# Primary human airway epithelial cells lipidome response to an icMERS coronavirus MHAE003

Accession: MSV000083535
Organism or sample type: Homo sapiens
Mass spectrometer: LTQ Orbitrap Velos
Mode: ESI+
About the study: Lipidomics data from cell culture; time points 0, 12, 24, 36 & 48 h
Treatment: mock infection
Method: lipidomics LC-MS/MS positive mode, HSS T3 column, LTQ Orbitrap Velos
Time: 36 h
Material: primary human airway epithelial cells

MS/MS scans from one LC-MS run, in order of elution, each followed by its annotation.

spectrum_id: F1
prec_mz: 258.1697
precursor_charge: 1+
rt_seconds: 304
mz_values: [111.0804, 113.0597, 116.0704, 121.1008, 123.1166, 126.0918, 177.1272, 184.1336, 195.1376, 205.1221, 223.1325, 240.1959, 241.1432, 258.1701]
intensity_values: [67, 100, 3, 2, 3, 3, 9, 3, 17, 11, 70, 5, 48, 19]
label: ["C7H11O+", "C6H9O2+", null, null, null, null, "C12H17O+", null, "C12H19O2+", "C13H17O2+", "C13H19O3+", null, "C13H21O4+", "C13H24NO4+ precursor"]
The ion is C13H24NO4+. Class: Lactones.

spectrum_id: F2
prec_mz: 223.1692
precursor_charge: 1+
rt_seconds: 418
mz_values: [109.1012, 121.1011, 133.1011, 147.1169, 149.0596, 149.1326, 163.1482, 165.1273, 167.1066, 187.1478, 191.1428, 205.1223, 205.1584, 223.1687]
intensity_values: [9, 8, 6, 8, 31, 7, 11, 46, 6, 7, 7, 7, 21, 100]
label: ["C8H13+", "C9H13+", "C10H13+", "C11H15+", null, "C11H17+", "C12H19+", "C11H17O+", "C10H15O2+", "C14H19+", "C13H19O+", null, "C14H21O+", "C14H23O2+ precursor"]
Likely formula C14H22O2 ([M+H]+, ion C14H23O2+).

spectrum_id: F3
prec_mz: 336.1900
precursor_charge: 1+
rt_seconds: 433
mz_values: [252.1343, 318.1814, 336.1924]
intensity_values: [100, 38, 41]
label: ["C12H18N3O3+", "C17H24N3O3+", "C17H26N3O4+ precursor"]
Best formula C17H25N3O4 as [M+H]+; not identified further.

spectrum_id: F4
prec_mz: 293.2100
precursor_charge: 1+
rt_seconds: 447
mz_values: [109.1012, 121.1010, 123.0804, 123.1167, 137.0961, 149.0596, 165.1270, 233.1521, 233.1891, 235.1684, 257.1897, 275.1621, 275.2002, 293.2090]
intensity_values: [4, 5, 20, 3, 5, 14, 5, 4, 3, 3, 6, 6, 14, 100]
label: ["C8H13+", "C9H13+", "C8H11O+", "C9H15+", "C9H13O+", "C9H9O2+", "C11H17O+", "C15H21O2+", "C16H25O+", "C15H23O2+", "C18H25O+", null, "C18H27O2+", "C18H29O3+ precursor"]
The ion is C18H29O3+.

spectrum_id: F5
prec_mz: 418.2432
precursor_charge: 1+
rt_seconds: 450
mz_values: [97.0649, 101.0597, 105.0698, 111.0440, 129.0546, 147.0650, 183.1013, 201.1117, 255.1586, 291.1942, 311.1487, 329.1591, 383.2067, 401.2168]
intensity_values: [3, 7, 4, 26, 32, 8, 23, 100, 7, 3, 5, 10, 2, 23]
label: [null, "C5H9O2+", "C8H9+", "C6H7O2+", "C6H9O3+", "C6H11O4+", "C10H15O3+", "C10H17O4+", "C14H23O4+", null, null, "C16H25O7+", null, "C20H33O8+"]
The ion is C20H36NO8+.

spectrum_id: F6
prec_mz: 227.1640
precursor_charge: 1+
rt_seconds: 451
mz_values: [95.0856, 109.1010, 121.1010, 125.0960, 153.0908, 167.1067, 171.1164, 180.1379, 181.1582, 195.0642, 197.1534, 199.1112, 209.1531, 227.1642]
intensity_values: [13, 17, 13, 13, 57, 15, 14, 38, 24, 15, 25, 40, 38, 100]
label: ["C7H11+", "C8H13+", "C9H13+", "C8H13O+", "C9H13O2+", "C10H15O2+", null, null, "C12H21O+", null, "C12H21O2+", null, "C13H21O2+", "C13H23O3+ precursor"]
Likely formula C13H22O3 ([M+H]+, ion C13H23O3+).

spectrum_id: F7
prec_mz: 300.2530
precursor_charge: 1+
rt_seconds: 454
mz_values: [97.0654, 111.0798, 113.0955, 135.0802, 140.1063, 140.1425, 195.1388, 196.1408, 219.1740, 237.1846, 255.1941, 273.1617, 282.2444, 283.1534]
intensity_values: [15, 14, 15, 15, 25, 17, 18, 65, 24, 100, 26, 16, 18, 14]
label: ["C6H9O+", "C7H11O+", "C7H13O+", "C9H11O+", "C8H14NO+", "C9H18N+", null, null, "C15H23O+", "C15H25O2+", "C15H27O3+", null, "C17H32NO2+", null]
The ion is C17H34NO3+.

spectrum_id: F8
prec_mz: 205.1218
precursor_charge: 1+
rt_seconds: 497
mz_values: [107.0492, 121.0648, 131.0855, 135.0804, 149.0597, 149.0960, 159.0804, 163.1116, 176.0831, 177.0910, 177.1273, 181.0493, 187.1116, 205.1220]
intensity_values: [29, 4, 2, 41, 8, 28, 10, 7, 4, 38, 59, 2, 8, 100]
label: ["C7H7O+", "C8H9O+", null, "C9H11O+", "C9H9O2+", "C10H13O+", "C11H11O+", "C11H15O+", null, "C11H13O2+", "C12H17O+", null, "C13H15O+", "C13H17O2+ precursor"]
The ion is C13H17O2+.

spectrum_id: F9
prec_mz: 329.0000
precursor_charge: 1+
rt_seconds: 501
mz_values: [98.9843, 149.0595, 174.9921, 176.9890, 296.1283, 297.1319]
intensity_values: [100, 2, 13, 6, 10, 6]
label: ["C2H4KO2+", null, null, "C6H6KN2S+", null, null]
Likely formula C10H14N2O4S2 ([M+K]+, ion C10H14KN2O4S2+). Class: Benzene and substituted derivatives.

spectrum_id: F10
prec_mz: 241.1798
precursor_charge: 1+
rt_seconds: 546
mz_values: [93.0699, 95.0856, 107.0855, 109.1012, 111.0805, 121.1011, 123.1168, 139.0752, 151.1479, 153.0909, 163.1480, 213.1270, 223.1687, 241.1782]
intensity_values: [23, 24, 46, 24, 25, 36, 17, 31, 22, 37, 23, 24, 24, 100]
label: ["C7H9+", "C7H11+", "C8H11+", "C8H13+", "C7H11O+", "C9H13+", "C9H15+", "C8H11O2+", "C11H19+", "C9H13O2+", "C12H19+", null, "C14H23O2+", "C14H25O3+ precursor"]
The ion is C14H25O3+.

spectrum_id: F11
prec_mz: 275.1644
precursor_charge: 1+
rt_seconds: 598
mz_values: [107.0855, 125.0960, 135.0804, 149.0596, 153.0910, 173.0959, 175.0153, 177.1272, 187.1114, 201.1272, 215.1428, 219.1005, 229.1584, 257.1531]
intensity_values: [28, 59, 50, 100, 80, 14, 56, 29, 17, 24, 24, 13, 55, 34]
label: ["C8H11+", "C8H13O+", "C9H11O+", "C9H9O2+", "C9H13O2+", "C12H13O+", null, "C12H17O+", "C13H15O+", "C14H17O+", "C15H19O+", "C13H15O3+", "C16H21O+", "C17H21O2+"]
The ion is C17H23O3+.

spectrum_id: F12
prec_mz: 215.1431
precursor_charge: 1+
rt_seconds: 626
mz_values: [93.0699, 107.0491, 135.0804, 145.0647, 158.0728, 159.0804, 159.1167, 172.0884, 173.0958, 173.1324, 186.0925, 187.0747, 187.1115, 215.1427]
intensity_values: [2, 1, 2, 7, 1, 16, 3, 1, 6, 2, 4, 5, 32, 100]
label: ["C7H9+", "C7H7O+", "C9H11O+", "C10H9O+", null, "C11H11O+", "C12H15+", null, "C12H13O+", "C13H17+", null, null, "C13H15O+", "C15H19O+ precursor"]
The ion is C15H19O+.

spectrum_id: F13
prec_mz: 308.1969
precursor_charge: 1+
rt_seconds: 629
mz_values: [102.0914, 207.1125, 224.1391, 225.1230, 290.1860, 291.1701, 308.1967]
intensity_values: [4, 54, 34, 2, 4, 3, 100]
label: ["C5H12NO+", "C11H15N2O2+", "C11H18N3O2+", null, "C16H24N3O2+", "C16H23N2O3+", "C16H26N3O3+ precursor"]
Tentative composition C16H26N3O3+.

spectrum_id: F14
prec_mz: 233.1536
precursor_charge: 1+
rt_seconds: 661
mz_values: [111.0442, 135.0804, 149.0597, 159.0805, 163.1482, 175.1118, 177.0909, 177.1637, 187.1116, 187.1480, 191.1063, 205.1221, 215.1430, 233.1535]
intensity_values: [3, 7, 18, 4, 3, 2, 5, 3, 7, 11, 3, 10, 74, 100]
label: [null, "C9H11O+", "C9H9O2+", "C11H11O+", null, null, "C11H13O2+", null, "C13H15O+", "C14H19+", "C12H15O2+", "C13H17O2+", "C15H19O+", "C15H21O2+ precursor"]
The ion is C15H21O2+.

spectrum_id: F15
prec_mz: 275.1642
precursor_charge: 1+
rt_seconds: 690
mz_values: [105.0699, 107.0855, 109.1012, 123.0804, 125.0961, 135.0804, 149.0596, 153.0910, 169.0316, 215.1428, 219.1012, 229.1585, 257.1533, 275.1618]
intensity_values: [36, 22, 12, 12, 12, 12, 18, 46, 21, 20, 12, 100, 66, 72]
label: ["C8H9+", "C8H11+", "C8H13+", "C8H11O+", "C8H13O+", "C9H11O+", "C9H9O2+", "C9H13O2+", null, "C15H19O+", "C13H15O3+", "C16H21O+", "C17H21O2+", "C17H23O3+ precursor"]
Likely formula C17H22O3 ([M+H]+, ion C17H23O3+).

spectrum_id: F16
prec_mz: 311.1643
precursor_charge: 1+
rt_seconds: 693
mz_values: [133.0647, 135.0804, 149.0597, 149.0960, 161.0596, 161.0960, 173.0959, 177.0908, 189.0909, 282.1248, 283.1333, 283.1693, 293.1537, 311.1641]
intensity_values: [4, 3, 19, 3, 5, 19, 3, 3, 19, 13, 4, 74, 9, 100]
label: ["C9H9O+", "C9H11O+", "C9H9O2+", "C10H13O+", "C10H9O2+", "C11H13O+", "C12H13O+", null, "C12H13O2+", null, "C18H19O3+", "C19H23O2+", "C20H21O2+", "C20H23O3+ precursor"]
The ion is C20H23O3+.

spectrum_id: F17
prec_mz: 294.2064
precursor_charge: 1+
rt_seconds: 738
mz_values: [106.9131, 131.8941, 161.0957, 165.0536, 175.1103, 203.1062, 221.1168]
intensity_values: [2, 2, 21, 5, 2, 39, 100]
label: [null, null, "C11H13O+", "C9H9O3+", null, null, "C13H17O3+"]
The ion is C17H28NO3+.

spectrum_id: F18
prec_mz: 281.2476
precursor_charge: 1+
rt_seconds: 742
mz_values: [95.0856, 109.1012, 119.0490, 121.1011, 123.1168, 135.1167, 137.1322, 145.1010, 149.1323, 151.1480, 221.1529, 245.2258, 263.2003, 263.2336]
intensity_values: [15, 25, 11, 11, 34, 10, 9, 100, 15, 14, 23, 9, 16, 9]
label: ["C7H11+", "C8H13+", null, "C9H13+", "C9H15+", "C10H15+", "C10H17+", "C11H13+", "C11H17+", "C11H19+", null, "C18H29+", null, null]
The ion is C18H33O2+.

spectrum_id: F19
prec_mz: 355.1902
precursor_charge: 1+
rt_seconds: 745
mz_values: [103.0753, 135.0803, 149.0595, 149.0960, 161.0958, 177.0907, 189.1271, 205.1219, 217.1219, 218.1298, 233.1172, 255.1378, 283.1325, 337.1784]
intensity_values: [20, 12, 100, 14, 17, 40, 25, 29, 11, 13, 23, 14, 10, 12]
label: ["C5H11O2+", "C9H11O+", "C9H9O2+", "C10H13O+", "C11H13O+", "C11H13O2+", "C13H17O+", "C13H17O2+", "C14H17O2+", null, "C14H17O3+", "C17H19O2+", "C18H19O3+", "C22H25O3+"]
The ion is C22H27O4+.

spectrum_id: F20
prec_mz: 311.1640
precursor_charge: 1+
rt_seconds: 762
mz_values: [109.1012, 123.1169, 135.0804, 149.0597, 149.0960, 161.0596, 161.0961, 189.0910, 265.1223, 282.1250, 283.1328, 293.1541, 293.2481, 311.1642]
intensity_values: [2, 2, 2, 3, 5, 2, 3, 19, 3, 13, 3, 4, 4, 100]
label: ["C8H13+", "C9H15+", "C9H11O+", "C9H9O2+", "C10H13O+", "C10H9O2+", "C11H13O+", "C12H13O2+", "C18H17O2+", null, "C18H19O3+", "C20H21O2+", null, "C20H23O3+ precursor"]
The ion is C20H23O3+.

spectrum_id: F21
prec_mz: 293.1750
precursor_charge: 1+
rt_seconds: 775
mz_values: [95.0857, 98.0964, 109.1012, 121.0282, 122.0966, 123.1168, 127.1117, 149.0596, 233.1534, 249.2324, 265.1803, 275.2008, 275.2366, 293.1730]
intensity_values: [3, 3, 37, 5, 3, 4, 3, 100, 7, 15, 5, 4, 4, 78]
label: [null, null, "C8H13+", "C7H5O2+", null, null, null, "C9H9O2+", "C15H21O2+", null, "C16H25O3+", null, null, "C17H25O4+ precursor"]
The ion is C17H25O4+.

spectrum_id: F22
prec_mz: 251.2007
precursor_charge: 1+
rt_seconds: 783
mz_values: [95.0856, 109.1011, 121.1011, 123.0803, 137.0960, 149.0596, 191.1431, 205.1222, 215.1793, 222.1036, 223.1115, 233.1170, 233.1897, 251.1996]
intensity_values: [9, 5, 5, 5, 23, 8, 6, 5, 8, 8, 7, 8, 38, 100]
label: ["C7H11+", "C8H13+", "C9H13+", "C8H11O+", "C9H13O+", null, "C13H19O+", null, "C16H23+", null, null, null, "C16H25O+", "C16H27O2+ precursor"]
The ion is C16H27O2+.

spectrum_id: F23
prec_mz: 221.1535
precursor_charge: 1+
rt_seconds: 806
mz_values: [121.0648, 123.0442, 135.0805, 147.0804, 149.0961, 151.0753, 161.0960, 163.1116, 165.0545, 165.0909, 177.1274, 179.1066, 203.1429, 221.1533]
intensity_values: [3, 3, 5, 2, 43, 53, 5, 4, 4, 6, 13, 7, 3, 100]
label: ["C8H9O+", "C7H7O2+", "C9H11O+", "C10H11O+", "C10H13O+", "C9H11O2+", "C11H13O+", "C11H15O+", null, "C10H13O2+", "C12H17O+", "C11H15O2+", "C14H19O+", "C14H21O2+ precursor"]
The ion is C14H21O2+.

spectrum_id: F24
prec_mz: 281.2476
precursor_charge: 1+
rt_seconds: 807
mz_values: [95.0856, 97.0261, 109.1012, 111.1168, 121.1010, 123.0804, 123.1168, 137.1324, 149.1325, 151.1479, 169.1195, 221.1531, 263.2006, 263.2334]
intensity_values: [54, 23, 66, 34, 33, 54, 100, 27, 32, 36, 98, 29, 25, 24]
label: ["C7H11+", null, "C8H13+", "C8H15+", "C9H13+", "C8H11O+", "C9H15+", "C10H17+", "C11H17+", "C11H19+", null, null, null, null]
The ion is C18H33O2+.

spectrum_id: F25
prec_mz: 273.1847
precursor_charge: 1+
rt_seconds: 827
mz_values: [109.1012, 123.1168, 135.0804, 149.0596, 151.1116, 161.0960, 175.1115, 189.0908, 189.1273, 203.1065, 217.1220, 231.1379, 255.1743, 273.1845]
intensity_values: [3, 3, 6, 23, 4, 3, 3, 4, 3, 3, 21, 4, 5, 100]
label: ["C8H13+", "C9H15+", "C9H11O+", "C9H9O2+", "C10H15O+", "C11H13O+", "C12H15O+", "C12H13O2+", "C13H17O+", "C13H15O2+", "C14H17O2+", "C15H19O2+", "C18H23O+", "C18H25O2+ precursor"]
The ion is C18H25O2+.

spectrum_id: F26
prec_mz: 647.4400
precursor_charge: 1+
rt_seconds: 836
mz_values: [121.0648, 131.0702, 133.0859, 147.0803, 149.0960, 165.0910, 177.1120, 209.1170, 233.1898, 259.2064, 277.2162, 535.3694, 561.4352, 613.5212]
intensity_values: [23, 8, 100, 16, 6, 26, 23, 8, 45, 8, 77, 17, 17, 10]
label: ["C8H9O+", "C6H11O3+", "C6H13O3+", "C10H11O+", "C10H13O+", "C10H13O2+", "C8H17O4+", "C12H17O3+", "C16H25O+", "C18H27O+", "C18H29O2+", null, "C31H61O8+", null]
Likely formula C34H62O11 ([M+H]+, ion C34H63O11+).
Possible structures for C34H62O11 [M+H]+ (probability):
Oxtoxynol-10, CC(C)(C)CC(C)(C)c1ccc(OCCOCCOCCOCCOCCOCCOCCOCCOCCOCCO)cc1 (0.45)
CCCCCCCCc1ccc(OCCOCCOCCOCCOCCOCCOCCOCCOCCOCCO)cc1 (0.10)
CC(C)(C)CC(C)(C)c1ccccc1OCCOCCOCCOCCOCCOCCOCCOCCOCCOCCO (0.04)
not listed (0.41)

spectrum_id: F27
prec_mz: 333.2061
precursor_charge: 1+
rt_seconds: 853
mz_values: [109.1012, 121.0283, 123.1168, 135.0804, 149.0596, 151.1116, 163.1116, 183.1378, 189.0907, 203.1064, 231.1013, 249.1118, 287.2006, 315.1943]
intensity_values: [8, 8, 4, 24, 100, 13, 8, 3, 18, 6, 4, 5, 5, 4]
label: ["C8H13+", "C7H5O2+", "C9H15+", "C9H11O+", "C9H9O2+", "C10H15O+", "C11H15O+", null, "C12H13O2+", "C13H15O2+", null, "C14H17O4+", "C19H27O2+", null]
Tentative composition C20H29O4+.

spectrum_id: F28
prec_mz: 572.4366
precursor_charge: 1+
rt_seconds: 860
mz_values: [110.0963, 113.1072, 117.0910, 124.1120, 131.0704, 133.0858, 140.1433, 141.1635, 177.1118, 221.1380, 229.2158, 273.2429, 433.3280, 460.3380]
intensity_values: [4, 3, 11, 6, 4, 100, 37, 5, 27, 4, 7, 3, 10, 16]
label: [null, null, "C6H13O2+", null, null, "C6H13O3+", null, "C10H21+", "C8H17O4+", "C10H21O5+", "C14H29O2+", null, null, null]
The ion is C28H62NO10+. Class: Organooxygen compounds.

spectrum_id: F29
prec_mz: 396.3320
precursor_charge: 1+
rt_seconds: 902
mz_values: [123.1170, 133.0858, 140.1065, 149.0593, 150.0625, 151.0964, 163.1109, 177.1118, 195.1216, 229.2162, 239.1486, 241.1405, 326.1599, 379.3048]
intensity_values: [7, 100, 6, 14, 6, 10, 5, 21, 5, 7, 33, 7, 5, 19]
label: ["C9H15+", "C6H13O3+", null, null, null, "C6H15O4+", "C11H15O+", "C8H17O4+", "C8H19O5+", null, "C10H23O6+", null, null, "C20H43O6+"]
Likely formula C20H42O6 ([M+NH4]+, ion C20H46NO6+). Class: Organooxygen compounds.
Possible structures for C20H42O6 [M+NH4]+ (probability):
2-[2-[2-[2-(2-decoxyethoxy)ethoxy]ethoxy]ethoxy]ethanol, CCCCCCCCCCOCCOCCOCCOCCOCCO (0.46)
CCCCCC(C)CCCOCCOCCOCCOCCOCCO (0.05)
CCCCCCC(C)CCOCCOCCOCCOCCOCCO (0.05)
CC(C)CCCCCCCOCCOCCOCCOCCOCCO (0.04)
CCCCCCCC(C)COCCOCCOCCOCCOCCO (0.03)
not listed (0.37)

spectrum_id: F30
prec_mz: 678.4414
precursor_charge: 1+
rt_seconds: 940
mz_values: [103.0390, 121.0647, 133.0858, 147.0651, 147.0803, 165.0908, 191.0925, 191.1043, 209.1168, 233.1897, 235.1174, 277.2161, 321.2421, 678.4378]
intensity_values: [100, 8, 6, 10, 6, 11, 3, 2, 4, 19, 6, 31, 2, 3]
label: ["C4H7O3+", "C8H9O+", "C6H13O3+", "C6H11O4+", "C10H11O+", "C10H13O2+", null, null, null, "C16H25O+", "C10H19O6+", "C18H29O2+", null, "C34H64NO12+ precursor"]
Likely formula C34H60O12 ([M+NH4]+, ion C34H64NO12+).
Possible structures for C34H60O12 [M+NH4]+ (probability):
CC(C)(C)CC(C)(C)c1ccc(OCCOCCOCCOCCOCCOCCOCCOCCOCCOCC(=O)O)cc1 (in silico) (0.14)
CCCCCCCCc1ccc(OCCOCCOCCOCCOCCOCCOCCOCCOCCOCC(=O)O)cc1 (0.14)
not listed (0.72)
